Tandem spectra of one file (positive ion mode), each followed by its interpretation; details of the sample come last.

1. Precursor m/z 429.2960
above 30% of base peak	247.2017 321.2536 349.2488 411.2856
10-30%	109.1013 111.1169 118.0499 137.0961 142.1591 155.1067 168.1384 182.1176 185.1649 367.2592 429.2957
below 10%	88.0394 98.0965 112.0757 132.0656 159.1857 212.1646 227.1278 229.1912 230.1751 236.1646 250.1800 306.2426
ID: Assigned ions: 411.2856 C22H39N2O5+, 349.2488 C20H33N2O3+, 321.2536 C19H33N2O2+. Ion C22H41N2O6+, likely [M+H]+ of C22H40N2O6; structure open. Confidence 1.00. Retention time: 198 s.

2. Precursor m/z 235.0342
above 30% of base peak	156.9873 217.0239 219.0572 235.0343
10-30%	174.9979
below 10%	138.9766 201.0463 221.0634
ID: Ion C12H12OPS+, likely [M+H]+ of C12H11OPS; structure open. Class: Benzene and substituted derivatives. Confidence 0.99. Retention time: 199 s.
Structure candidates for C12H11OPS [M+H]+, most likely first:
  OP(=S)(c1ccccc1)c1ccccc1 (0.41)
  OP1(S)(c2ccccc2)c2ccccc21 (in silico) (0.03)
  not listed (0.56)

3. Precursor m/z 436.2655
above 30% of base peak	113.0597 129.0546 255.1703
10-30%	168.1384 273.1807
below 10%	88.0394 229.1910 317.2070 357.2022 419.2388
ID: Ion C19H38N3O8+, likely [M+NH4]+ of C19H34N2O8; structure open. Confidence 0.99. Retention time: 200 s.

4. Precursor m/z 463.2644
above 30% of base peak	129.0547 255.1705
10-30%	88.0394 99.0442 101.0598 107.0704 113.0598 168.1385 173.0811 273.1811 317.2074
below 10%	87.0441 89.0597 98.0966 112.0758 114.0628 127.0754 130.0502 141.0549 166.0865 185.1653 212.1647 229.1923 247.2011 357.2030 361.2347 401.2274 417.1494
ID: Ion C21H39N2O9+, likely [M+H]+ of C21H38N2O9; structure open. Confidence 0.90. Retention time: 206 s.

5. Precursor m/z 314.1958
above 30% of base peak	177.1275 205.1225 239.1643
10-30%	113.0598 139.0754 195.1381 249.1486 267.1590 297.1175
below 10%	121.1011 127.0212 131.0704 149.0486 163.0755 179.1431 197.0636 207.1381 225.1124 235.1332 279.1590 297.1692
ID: Best ion formula, uncertain: C16H28NO5+. Confidence 0.85. Retention time: 208 s.

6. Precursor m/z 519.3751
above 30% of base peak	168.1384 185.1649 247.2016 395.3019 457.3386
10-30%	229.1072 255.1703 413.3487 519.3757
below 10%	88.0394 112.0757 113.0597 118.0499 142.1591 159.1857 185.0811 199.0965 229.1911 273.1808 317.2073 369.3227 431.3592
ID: Ion C25H51N4O7+, likely [M+H]+ of C25H50N4O7; structure open. Class: Carboxylic acids and derivatives. Confidence 0.94. Retention time: 213 s.
Structure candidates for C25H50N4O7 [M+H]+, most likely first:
  O=C(NCCCCCCCCCNC(=O)OCCO)NCCCCCCCCCNC(=O)OCCO (in silico) (0.20)
  not listed (0.80)

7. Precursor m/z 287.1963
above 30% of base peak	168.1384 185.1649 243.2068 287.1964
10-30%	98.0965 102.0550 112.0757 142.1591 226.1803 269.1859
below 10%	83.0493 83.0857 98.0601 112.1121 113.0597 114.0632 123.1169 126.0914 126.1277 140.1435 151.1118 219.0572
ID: Assigned ions: 243.2068 C13H27N2O2+, 226.1803 C13H24NO2+, 185.1649 C10H21N2O+, 168.1384 C10H18NO+. Ion C14H27N2O4+, likely [M+H]+ of C14H26N2O4; structure open. Confidence 0.95. Retention time: 214 s.

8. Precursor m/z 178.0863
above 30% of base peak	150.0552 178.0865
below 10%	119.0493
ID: Ion C10H12NO2+, likely [M+H]+ of C10H11NO2; structure open. Confidence 0.90. Retention time: 217 s.
Structure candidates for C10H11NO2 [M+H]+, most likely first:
  4-(azetidin-1-yl)benzoic acid, O=C(O)c1ccc(N2CCC2)cc1 (0.05)
  1,2,3,4-tetrahydroquinoline-6-carboxylic acid, O=C(O)c1ccc2c(c1)CCCN2 (0.05)
  not listed (0.90)

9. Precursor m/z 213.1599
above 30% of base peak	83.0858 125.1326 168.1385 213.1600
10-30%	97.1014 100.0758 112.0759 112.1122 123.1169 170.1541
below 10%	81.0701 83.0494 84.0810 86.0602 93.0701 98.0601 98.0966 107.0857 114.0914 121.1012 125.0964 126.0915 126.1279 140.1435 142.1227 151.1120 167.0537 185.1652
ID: Fragments: 168.1385 C10H18NO+, 125.1326 C9H17+, 83.0858 C6H11+. Ion C11H21N2O2+, likely [M+H]+ of C11H20N2O2; structure open. Confidence 0.94. Retention time: 221 s.

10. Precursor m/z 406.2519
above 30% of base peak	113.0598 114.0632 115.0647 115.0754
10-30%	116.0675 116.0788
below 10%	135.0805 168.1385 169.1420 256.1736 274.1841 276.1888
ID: Unassigned. Retention time: 225 s.

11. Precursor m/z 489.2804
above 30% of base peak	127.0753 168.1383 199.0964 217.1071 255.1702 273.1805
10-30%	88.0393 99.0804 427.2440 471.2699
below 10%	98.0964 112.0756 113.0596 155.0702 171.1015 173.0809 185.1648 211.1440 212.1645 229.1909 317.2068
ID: Ion C23H41N2O9+, likely [M+H]+ of C23H40N2O9; structure open. Confidence 0.95. Retention time: 226 s.

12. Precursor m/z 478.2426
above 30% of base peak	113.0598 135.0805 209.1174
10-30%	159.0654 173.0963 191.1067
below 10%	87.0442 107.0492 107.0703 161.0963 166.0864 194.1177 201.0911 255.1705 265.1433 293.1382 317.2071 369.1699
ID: Ion C25H36NO8+, likely [M+NH4]+ of C25H32O8; structure open. Class: Benzene and substituted derivatives. Confidence 0.96. Retention time: 227 s.

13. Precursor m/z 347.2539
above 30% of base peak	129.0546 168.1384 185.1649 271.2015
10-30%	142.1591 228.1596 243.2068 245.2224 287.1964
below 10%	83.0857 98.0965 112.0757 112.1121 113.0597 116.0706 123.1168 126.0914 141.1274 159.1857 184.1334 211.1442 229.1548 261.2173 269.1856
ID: Ion C17H35N2O5+, likely [M+H]+ of C17H34N2O5; structure open. Confidence 0.72. Retention time: 231 s.

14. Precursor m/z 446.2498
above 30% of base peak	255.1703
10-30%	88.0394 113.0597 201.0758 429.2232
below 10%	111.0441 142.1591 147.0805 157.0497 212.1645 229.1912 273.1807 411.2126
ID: Ion formula C20H36N3O8+; adduct and structure open. Confidence 0.96. Retention time: 231 s.

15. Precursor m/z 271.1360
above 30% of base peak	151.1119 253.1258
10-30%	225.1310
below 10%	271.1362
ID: Fragment formulas: 253.1258 C14H21O2S+, 225.1310 C13H21OS+, 151.1119 C10H15O+. Ion C14H23O3S+, likely [M+H]+ of C14H22O3S; structure open. Confidence 0.77. Retention time: 240 s.

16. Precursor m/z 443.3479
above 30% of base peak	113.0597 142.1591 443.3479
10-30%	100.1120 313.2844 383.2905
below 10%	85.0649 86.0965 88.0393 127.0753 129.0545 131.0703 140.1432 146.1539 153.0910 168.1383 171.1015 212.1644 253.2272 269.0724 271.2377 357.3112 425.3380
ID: Ion formula C24H47N2O5+; adduct and structure open. Confidence 0.94. Retention time: 243 s.

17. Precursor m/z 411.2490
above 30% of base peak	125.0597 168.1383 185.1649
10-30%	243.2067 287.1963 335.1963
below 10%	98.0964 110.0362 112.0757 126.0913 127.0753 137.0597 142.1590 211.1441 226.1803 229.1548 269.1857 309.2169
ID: Ion C21H35N2O6+, likely [M+H]+ of C21H34N2O6; structure open. Class: Benzene and substituted derivatives. Confidence 0.98. Retention time: 244 s.

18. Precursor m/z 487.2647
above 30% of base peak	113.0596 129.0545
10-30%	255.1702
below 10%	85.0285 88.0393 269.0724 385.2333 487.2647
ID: Assigned ions: 255.1702 C13H23N2O3+, 129.0545 C6H9O3+, 113.0596 C6H9O2+. Ion C23H39N2O9+, likely [M+H]+ of C23H38N2O9; structure open. Class: Carboxylic acids and derivatives. Confidence 0.97. Retention time: 244 s.

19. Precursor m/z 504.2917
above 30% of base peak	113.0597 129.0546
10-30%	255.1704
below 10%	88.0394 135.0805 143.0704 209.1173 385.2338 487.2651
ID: Ion C23H42N3O9+, likely [M+NH4]+ of C23H38N2O9; structure open. Class: Carboxylic acids and derivatives. Confidence 0.96. Retention time: 245 s.

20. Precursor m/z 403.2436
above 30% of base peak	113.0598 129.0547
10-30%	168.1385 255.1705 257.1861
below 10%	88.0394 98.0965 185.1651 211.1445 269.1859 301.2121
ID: Ion C19H35N2O7+, likely [M+H]+ of C19H34N2O7; structure open. Class: Carboxylic acids and derivatives. Confidence 0.98. Retention time: 247 s.

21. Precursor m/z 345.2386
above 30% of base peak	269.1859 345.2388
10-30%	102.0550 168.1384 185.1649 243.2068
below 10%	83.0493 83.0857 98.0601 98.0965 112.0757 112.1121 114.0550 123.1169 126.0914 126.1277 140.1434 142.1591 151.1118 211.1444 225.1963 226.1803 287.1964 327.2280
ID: Peaks explained: 269.1859 C14H25N2O3+, 243.2068 C13H27N2O2+, 185.1649 C10H21N2O+. Ion C17H33N2O5+, likely [M+H]+ of C17H32N2O5; structure open. Confidence 0.84. Retention time: 248 s.

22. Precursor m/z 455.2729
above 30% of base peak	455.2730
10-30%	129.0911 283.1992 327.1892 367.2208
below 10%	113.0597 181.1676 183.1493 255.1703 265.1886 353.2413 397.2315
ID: Not annotated. Retention time: 252 s.

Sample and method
Organism: Homo sapiens
Mass spectrometer: Q Exactive
Sample: clinical group: no disease reported; extract: methanol-water (1:1); method: C18 reverse phase, ESI positive, Q Exactive; material: tooth powder
Title: phase2 1000 teeth
